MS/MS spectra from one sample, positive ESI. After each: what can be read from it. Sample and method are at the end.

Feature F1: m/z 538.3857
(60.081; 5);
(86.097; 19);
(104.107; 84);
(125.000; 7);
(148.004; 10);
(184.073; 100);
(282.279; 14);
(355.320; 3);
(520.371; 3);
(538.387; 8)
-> [M+H]+ of LPC 19:0, C27H56NO7P (rule-based lipid annotation). tR 437 s.
Peak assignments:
  60.081: C3H10N+
  86.097: C5H12N+
  104.107: C5H14NO+
  125.000: C2H6O4P+
  184.073: C5H15NO4P+
  282.279: C18H36NO+
  538.387: precursor

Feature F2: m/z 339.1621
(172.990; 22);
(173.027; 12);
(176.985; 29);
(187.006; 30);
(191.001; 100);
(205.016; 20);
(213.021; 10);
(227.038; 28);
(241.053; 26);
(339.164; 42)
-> No confident match or formula. tR 476 s.

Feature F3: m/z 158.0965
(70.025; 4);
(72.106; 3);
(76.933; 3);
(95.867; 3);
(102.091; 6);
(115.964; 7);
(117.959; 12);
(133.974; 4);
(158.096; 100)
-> No confident match or formula. tR 662 s.

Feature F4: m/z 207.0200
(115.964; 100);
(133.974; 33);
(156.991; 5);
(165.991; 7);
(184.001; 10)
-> Unassigned. tR 605 s.

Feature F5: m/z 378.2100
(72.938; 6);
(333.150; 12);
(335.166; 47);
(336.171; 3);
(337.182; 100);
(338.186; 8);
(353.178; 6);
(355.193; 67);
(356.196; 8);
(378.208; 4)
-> Not annotated. tR 503 s.

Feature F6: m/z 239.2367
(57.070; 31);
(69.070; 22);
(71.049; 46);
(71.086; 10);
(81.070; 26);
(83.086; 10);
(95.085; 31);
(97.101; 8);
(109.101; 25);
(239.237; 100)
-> The ion is C16H31O+. Class: Fatty Acyls. (p = 1.00). tR 430 s.
Peak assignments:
  57.070: C4H9+ (loss of C12H22O)
  69.070: C5H9+ (loss of C11H22O)
  71.049: C4H7O+ (loss of C12H24)
  71.086: C5H11+ (loss of C11H20O)
  81.070: C6H9+ (loss of C10H22O)
  83.086: C6H11+ (loss of C10H20O)
  95.085: C7H11+ (loss of C9H20O)
  97.101: C7H13+ (loss of C9H18O)
  109.101: C8H13+ (loss of C8H18O)
  239.237: precursor

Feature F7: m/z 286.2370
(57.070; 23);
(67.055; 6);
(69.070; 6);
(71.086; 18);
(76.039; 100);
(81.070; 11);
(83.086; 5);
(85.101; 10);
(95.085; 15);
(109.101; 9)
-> Level 2: Gly-C14:0 | C16H31NO3 | [M+H]+ | CCCCCCCCCCCCCC(=O)NCC(=O)O Chain, branch and double-bond positions are not determined. Compound class: Organic acids and derivatives > Carboxylic acids and derivatives. tR 395 s.
Peak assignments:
  57.070: C4H9+
  67.055: C5H7+
  69.070: C5H9+
  71.086: C5H11+
  76.039: C2H6NO2+
  81.070: C6H9+
  83.086: C6H11+
  85.101: C6H13+
  95.085: C7H11+ (loss of C9H21NO3)
  109.101: C8H13+ (loss of C8H19NO3)

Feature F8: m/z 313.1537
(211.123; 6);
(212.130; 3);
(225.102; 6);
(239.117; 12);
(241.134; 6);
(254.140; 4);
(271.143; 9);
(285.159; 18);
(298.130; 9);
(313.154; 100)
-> The ion is C18H21N2O3+. (p = 0.92). tR 405 s.
Peak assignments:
  211.123: C14H15N2+ (loss of C4H6O3)
  212.130: C14H16N2+•
  225.102: C14H13N2O+ (loss of C4H8O2)
  239.117: C15H15N2O+ (loss of C3H6O2)
  241.134: C15H17N2O+ (loss of C3H4O2)
  271.143: C16H19N2O2+ (loss of C2H2O)
  285.159: C17H21N2O2+ (loss of CO)
  298.130: C17H18N2O3+•
  313.154: precursor

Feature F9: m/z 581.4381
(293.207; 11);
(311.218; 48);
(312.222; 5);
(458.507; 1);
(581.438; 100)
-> Likely formula C32H62O7 ([M+Na]+, ion C32H62NaO7+). (p = 0.94). tR 390 s.
Peak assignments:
  311.218: C16H32NaO4+
  581.438: precursor

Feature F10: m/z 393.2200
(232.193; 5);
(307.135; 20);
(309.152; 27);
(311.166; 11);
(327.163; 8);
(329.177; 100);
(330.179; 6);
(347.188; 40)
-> No annotation. tR 494 s.

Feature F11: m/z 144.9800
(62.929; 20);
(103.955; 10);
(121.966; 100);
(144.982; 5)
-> Not annotated. tR 528 s.

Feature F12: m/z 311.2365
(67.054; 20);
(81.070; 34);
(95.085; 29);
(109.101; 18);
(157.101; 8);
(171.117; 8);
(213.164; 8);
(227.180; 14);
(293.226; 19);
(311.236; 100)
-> The ion is C22H31O+. (p = 0.99). tR 373 s.
Peak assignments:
  67.054: C5H7+
  81.070: C6H9+
  95.085: C7H11+
  109.101: C8H13+
  157.101: C12H13+ (loss of C10H18O)
  171.117: C13H15+ (loss of C9H16O)
  213.164: C16H21+ (loss of C6H10O)
  227.180: C17H23+ (loss of C5H8O)
  293.226: C22H29+ (loss of H2O)
  311.236: precursor

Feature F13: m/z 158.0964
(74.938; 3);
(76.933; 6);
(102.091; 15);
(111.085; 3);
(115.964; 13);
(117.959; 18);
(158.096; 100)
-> No confident match or formula. tR 601 s.

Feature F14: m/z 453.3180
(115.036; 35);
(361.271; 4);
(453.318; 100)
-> Likely formula C24H46O6 ([M+Na]+, ion C24H46NaO6+). (p = 0.96). tR 395 s.
Peak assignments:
  115.036: C3H8NaO3+
  361.271: C21H38NaO3+ (loss of C3H8O3)
  453.318: precursor

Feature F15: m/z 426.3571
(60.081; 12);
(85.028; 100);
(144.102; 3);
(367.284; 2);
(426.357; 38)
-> The ion is C25H48NO4+. Class: Fatty Acyls. (p = 1.00). tR 415 s.
Peak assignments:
  60.081: C3H10N+
  85.028: C4H5O2+
  426.357: precursor

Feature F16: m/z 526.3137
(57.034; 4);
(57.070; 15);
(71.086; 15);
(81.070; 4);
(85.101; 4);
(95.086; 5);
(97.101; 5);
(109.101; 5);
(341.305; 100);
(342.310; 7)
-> The ion is C24H49NO9P+. Class: Glycerophospholipids. (p = 1.00). tR 399 s.
Peak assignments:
  57.034: C3H5O+
  57.070: C4H9+
  71.086: C5H11+
  81.070: C6H9+
  85.101: C6H13+
  95.086: C7H11+
  97.101: C7H13+
  109.101: C8H13+
  341.305: C21H41O3+ (loss of C3H8NO6P)

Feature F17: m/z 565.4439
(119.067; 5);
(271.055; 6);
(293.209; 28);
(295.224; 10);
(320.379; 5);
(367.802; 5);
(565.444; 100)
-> Unknown. tR 479 s.

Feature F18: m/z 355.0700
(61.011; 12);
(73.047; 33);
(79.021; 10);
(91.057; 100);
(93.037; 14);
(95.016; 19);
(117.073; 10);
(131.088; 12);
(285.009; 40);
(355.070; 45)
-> Unknown. tR 455 s.

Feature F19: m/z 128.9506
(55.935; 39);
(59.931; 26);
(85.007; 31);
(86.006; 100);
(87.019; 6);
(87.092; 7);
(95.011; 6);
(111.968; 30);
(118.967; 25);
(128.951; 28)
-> Unassigned. tR 508 s.

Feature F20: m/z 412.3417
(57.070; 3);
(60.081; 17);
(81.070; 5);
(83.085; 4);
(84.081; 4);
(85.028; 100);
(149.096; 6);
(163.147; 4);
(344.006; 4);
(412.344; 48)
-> The ion is C24H46NO4+. Class: Fatty Acyls. (p = 1.00). tR 397 s.
Peak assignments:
  60.081: C3H10N+
  81.070: C6H9+
  83.085: C6H11+
  85.028: C4H5O2+
  149.096: C10H13O+
  163.147: C12H19+
  412.344: precursor

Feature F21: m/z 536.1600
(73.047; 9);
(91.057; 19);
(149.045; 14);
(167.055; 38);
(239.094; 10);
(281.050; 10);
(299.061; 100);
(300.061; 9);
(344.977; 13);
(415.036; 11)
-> Not annotated. tR 599 s.

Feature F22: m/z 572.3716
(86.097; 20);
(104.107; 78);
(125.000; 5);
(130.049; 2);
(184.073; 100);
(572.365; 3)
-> [M+H]+ of LPC 22:4, C30H54NO7P (rule-based lipid annotation). Double-bond position and branching are not determined. tR 392 s.
Peak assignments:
  86.097: C5H12N+
  104.107: C5H14NO+
  125.000: C2H6O4P+
  184.073: C5H15NO4P+
  572.365: precursor

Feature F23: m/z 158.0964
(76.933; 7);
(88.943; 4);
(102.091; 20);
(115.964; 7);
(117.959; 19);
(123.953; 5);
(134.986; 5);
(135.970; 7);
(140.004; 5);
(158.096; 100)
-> Not annotated. tR 631 s.

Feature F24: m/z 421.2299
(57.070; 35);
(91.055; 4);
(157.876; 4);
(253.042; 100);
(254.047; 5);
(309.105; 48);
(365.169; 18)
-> Unknown. tR 568 s.

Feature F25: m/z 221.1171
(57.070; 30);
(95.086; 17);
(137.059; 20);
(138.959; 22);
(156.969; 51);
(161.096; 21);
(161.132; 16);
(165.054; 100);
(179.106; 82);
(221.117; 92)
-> The ion is C13H17O3+. (p = 0.99). tR 385 s.
Candidates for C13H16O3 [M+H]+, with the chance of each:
  0.11 1-(5-Acetyl-2-hydroxyphenyl)-3-methylbutan-1-one, CC(=O)c1ccc(O)c(C(=O)CC(C)C)c1
  0.89 something else
Peak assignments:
  57.070: C4H9+ (loss of C9H8O3)
  95.086: C7H11+ (loss of C6H6O3)
  137.059: C8H9O2+ (loss of C5H8O)
  161.096: C11H13O+ (loss of C2H4O2)
  165.054: C9H9O3+ (loss of C4H8)
  179.106: C11H15O2+ (loss of C2H2O)
  221.117: precursor

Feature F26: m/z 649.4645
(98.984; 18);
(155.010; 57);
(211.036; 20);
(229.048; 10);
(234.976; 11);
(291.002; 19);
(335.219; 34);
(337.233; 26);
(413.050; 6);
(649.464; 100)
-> Not annotated. tR 406 s.

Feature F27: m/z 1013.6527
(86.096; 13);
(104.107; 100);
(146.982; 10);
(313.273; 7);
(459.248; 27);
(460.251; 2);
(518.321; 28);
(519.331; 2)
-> The ion is C48H100N2NaO14P2+. Class: Glycerophospholipids. (p = 0.99). tR 378 s.
Peak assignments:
  86.096: C5H12N+
  104.107: C5H14NO+
  146.982: C2H5NaO4P+
  518.321: C24H50NNaO7P+

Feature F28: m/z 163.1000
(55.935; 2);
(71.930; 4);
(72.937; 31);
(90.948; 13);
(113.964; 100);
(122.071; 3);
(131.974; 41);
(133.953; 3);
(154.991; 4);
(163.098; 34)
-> No annotation. tR 548 s.

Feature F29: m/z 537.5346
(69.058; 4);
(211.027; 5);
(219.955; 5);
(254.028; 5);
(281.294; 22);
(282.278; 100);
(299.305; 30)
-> Likely formula C34H68N2O2 ([M+H]+, ion C34H69N2O2+). Class: Fatty Acyls. (p = 0.98). tR 690 s.
Candidates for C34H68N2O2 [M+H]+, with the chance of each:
  0.56 N-[2-(hexadecanoylamino)ethyl]hexadecanamide, CCCCCCCCCCCCCCCC(=O)NCCNC(=O)CCCCCCCCCCCCCCC
  0.04 2-hexyl-N-[2-(2-hexyldecanoylamino)ethyl]decanamide, CCCCCCCCC(CCCCCC)C(=O)NCCNC(=O)C(CCCCCC)CCCCCCCC
  0.40 something else
Peak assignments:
  281.294: C18H37N2+
  282.278: C18H36NO+
  299.305: C18H39N2O+

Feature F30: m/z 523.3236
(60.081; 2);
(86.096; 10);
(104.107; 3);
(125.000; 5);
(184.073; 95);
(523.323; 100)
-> No confident match or formula. tR 410 s.

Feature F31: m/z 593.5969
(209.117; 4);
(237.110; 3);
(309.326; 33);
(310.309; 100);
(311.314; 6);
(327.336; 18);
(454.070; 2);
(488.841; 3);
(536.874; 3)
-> Likely formula C38H76N2O2 ([M+H]+, ion C38H77N2O2+). Class: Fatty Acyls. (p = 0.99). tR 622 s.
Candidates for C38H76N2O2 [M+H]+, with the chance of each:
  0.59 CCCCCCCCCCCCCCCCCC(=O)NCCNC(=O)CCCCCCCCCCCCCCCCC
  0.41 something else
Peak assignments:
  309.326: C20H41N2+
  310.309: C20H40NO+
  327.336: C20H43N2O+

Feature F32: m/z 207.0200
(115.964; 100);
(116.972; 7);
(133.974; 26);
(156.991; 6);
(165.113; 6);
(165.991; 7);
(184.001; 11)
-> Not annotated. tR 574 s.

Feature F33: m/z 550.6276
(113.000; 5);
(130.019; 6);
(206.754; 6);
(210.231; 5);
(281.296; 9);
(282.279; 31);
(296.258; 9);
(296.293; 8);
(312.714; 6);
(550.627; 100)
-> Not annotated. tR 570 s.

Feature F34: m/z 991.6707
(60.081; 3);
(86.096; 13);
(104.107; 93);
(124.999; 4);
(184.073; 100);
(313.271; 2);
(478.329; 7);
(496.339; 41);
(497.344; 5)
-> The ion is C48H101N2O14P2+. Class: Glycerophospholipids. (p = 0.98). tR 377 s.
Peak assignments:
  86.096: C5H12N+
  104.107: C5H14NO+
  124.999: C2H6O4P+
  184.073: C5H15NO4P+
  478.329: C24H49NO6P+
  496.339: C24H51NO7P+

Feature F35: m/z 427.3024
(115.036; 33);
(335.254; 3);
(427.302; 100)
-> The ion is C22H44NaO6+. (p = 0.94). tR 381 s.
Peak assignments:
  115.036: C3H8NaO3+
  335.254: C19H36NaO3+ (loss of C3H8O3)
  427.302: precursor

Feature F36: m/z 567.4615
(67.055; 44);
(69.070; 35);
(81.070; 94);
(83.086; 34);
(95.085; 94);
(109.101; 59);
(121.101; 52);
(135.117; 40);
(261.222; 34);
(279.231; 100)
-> Best ion formula, uncertain: C34H63O6+. (p = 0.53). tR 432 s.
Peak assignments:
  67.055: C5H7+
  69.070: C5H9+
  81.070: C6H9+
  83.086: C6H11+
  95.085: C7H11+
  109.101: C8H13+
  121.101: C9H13+
  135.117: C10H15+
  261.222: C18H29O+
  279.231: C18H31O2+

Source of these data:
Organism or sample type: Mus musculus
Instrument: Q Exactive
Study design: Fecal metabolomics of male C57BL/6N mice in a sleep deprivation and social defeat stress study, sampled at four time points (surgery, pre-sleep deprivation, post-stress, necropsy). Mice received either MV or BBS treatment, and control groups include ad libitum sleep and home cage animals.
Treatment: MV
Strain: C57BL/6N
Method: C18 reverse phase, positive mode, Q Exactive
Sleep: sleep deprivation
Extract: methanol-water (1:1)
Material: stool
Time: necropsy
Latitude and longitude as deposited: 42.06 N, 87.67 W
Title: ONR Primary - Stool
Tags: sleep, GNPS, ONR, Stool, Metabolomics
